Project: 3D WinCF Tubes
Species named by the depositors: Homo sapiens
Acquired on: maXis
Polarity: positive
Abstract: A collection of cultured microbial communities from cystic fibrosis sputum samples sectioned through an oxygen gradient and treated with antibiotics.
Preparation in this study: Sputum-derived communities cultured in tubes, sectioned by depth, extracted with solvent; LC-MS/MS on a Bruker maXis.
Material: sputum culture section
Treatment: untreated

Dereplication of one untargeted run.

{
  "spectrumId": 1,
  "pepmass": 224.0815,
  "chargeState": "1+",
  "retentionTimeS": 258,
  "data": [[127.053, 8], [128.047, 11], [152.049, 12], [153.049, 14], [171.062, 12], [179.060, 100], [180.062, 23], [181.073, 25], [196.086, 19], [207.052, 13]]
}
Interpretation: Ion C13H10N3O+, likely [M+H]+ of C13H9N3O; structure open. Confidence 0.96.
Assigned peaks: m/z 196.086 C12H10N3+; m/z 179.060 C12H7N2+; m/z 152.049 C11H6N+; m/z 127.053 C10H7+
Candidates for C13H9N3O [M+H]+, with the chance of each: 39% phenazine-1-carboxamide, NC(=O)c1cccc2nc3ccccc3nc12; 61% none of these

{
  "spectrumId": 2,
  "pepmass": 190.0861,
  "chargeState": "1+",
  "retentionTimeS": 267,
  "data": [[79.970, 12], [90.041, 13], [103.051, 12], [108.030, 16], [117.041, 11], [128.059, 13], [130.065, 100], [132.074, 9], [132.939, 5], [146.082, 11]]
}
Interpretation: Ion C11H12NO2+, likely [M+H]+ of C11H11NO2; structure open. Confidence 0.97.
Assigned peaks: m/z 130.065 C9H8N+
Candidates for C11H11NO2 [M+H]+, with the chance of each: 45% Indole-3-propionic acid, O=C(O)CCc1c[nH]c2ccccc12; 55% none of these

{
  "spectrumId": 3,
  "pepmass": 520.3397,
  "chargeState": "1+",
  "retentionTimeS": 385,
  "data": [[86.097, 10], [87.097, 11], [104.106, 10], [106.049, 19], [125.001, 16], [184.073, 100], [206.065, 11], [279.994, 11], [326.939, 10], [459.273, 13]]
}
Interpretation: Level 3: LPC 18:2 | C26H50NO7P | [M+H]+.
Assigned peaks: m/z 184.073 C5H15NO4P+; m/z 125.001 C2H6O4P+; m/z 106.049 C3H8NO3+; m/z 104.106 C5H14NO+; m/z 86.097 C5H12N+

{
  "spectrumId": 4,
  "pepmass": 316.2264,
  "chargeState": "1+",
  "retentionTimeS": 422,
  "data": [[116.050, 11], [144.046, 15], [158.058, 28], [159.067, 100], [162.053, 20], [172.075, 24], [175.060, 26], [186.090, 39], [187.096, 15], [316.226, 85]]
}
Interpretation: Ion formula C20H30NO2+; adduct and structure open. Confidence 0.98.
Assigned peaks: m/z 316.226 C20H30NO2+ (precursor); m/z 186.090 C12H12NO+; m/z 172.075 C11H10NO+; m/z 162.053 C9H8NO2+; m/z 116.050 C8H6N+

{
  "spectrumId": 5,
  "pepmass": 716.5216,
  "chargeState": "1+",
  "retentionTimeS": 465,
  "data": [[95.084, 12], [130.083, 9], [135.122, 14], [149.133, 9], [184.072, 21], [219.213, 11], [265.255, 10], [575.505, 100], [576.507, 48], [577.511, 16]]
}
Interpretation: Ion formula C39H75NO8P+; adduct and structure open. Confidence 1.00.
Assigned peaks: m/z 575.505 C37H67O4+; m/z 184.072 C5H15NO4P+; m/z 149.133 C11H17+; m/z 95.084 C7H11+

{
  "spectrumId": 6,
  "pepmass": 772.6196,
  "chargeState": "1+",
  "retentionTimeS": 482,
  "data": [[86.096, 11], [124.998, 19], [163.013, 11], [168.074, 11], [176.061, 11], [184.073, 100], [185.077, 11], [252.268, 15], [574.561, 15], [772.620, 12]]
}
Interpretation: ether phosphatidylcholine; PC O-36:2; C44H86NO7P; [M+H]+. Only the total of carbons and double bonds is known.
Assigned peaks: m/z 772.620 C44H87NO7P+ (precursor); m/z 252.268 C17H34N+; m/z 124.998 C2H6O4P+; m/z 86.096 C5H12N+

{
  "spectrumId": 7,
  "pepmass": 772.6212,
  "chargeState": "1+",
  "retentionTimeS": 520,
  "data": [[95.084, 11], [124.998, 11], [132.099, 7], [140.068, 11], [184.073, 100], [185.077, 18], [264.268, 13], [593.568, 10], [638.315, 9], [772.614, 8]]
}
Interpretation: Level 3: PC O-36:2 | C44H86NO7P | [M+H]+. Only the total of carbons and double bonds is known.
Assigned peaks: m/z 772.614 C44H87NO7P+ (precursor); m/z 593.568 C42H73O+; m/z 264.268 C18H34N+; m/z 184.073 C5H15NO4P+; m/z 124.998 C2H6O4P+

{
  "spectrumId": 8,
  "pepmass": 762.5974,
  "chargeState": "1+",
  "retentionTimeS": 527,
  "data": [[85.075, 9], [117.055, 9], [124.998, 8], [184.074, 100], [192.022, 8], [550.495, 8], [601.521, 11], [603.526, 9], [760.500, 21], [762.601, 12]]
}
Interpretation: Fragments are those of a phosphatidylcholine. Mass fits PC 34:0, C42H84NO8P, as [M+H]+. Only the total of carbons and double bonds is known.
Assigned peaks: m/z 762.601 C42H85NO8P+ (precursor); m/z 601.521 C39H69O4+; m/z 550.495 C31H69NO4P+; m/z 124.998 C2H6O4P+; m/z 117.055 C5H9O3+

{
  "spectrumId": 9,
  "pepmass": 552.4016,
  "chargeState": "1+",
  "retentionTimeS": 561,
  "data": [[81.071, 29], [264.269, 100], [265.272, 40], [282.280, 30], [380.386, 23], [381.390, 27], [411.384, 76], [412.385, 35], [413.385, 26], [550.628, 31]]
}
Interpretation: LPE 23:0, C28H58NO7P, [M+H]+; lysophosphatidylethanolamine by its class-specific fragments.
Assigned peaks: m/z 411.384 C26H51O3+; m/z 380.386 C25H50NO+; m/z 282.280 C18H36NO+; m/z 264.269 C18H34N+

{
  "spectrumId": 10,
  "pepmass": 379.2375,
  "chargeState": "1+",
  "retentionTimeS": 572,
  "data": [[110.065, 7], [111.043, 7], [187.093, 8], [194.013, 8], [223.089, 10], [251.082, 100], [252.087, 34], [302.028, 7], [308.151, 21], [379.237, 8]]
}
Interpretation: Ion C24H31N2O2+, likely [M+H]+ of C24H30N2O2; structure open. Confidence 0.92.
Assigned peaks: m/z 379.237 C24H31N2O2+ (precursor); m/z 251.082 C15H11N2O2+; m/z 111.043 C6H7O2+
Candidates for C24H30N2O2 [M+H]+, with the chance of each: 30% 1,4-bis(pentylamino)anthracene-9,10-dione, CCCCCNc1ccc(NCCCCC)c2c1C(=O)c1ccccc1C2=O; 4% CCCCCNc1ccc(NCCC(C)C)c2c1C(=O)c1ccccc1C2=O (in silico); 66% none of these

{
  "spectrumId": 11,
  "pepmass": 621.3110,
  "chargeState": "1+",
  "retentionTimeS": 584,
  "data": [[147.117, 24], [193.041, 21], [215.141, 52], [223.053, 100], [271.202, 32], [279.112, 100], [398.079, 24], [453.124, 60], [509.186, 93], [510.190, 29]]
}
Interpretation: Ion C33H51O7P2+, likely [M+H]+ of C33H50O7P2; structure open. Confidence 0.93.
Assigned peaks: m/z 509.186 C25H35O7P2+; m/z 453.124 C21H27O7P2+; m/z 215.141 C15H19O+; m/z 147.117 C11H15+
Candidates for C33H50O7P2 [M+H]+, with the chance of each: 45% CC(C)(C)c1ccc(OP2OCC3(CO2)COP(=O)(Oc2ccc(C(C)(C)C)cc2C(C)(C)C)OC3)c(C(C)(C)C)c1; 55% none of these

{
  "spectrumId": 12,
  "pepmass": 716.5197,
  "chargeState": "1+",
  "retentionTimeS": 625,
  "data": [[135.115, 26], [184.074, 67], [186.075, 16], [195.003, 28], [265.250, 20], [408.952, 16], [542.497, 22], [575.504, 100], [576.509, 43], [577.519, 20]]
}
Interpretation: Ion formula C39H75NO8P+; adduct and structure open. Confidence 0.97.
Assigned peaks: m/z 577.519 C37H69O4+; m/z 575.504 C37H67O4+; m/z 265.250 C18H33O+; m/z 186.075 C8H12NO4+

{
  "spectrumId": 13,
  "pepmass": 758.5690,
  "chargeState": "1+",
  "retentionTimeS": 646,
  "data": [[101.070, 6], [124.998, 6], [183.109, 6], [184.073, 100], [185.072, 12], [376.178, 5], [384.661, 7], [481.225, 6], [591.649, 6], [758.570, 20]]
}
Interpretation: Fragments are those of a phosphatidylcholine. Mass fits PC 34:2, C42H80NO8P, as [M+H]+. Only the total of carbons and double bonds is known.
Assigned peaks: m/z 758.570 C42H81NO8P+ (precursor); m/z 184.073 C5H15NO4P+

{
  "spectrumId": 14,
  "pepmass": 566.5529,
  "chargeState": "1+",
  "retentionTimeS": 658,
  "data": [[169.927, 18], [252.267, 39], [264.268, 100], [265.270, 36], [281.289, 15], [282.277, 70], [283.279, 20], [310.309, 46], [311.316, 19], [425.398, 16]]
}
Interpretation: [M+H]+ of Cer 18:1;O2/18:0, C36H71NO3 (rule-based lipid annotation).
Assigned peaks: m/z 425.398 C27H53O3+; m/z 310.309 C20H40NO+; m/z 282.277 C18H36NO+; m/z 264.268 C18H34N+; m/z 252.267 C17H34N+

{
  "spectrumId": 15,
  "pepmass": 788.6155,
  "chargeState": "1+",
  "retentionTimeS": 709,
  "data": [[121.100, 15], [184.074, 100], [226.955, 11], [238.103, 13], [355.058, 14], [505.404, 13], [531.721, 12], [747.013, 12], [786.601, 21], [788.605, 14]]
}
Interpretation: Fragments are those of a phosphatidylcholine. Mass fits PC 36:1, C44H86NO8P, as [M+H]+.
Assigned peaks: m/z 121.100 C9H13+

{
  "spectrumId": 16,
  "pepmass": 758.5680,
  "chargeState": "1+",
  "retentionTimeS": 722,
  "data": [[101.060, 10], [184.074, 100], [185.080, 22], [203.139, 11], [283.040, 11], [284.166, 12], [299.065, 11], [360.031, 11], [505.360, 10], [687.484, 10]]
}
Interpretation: phosphatidylcholine; PC 34:2; C42H80NO8P; [M+H]+.
Assigned peaks: m/z 299.065 C13H16O6P+; m/z 101.060 C5H9O2+
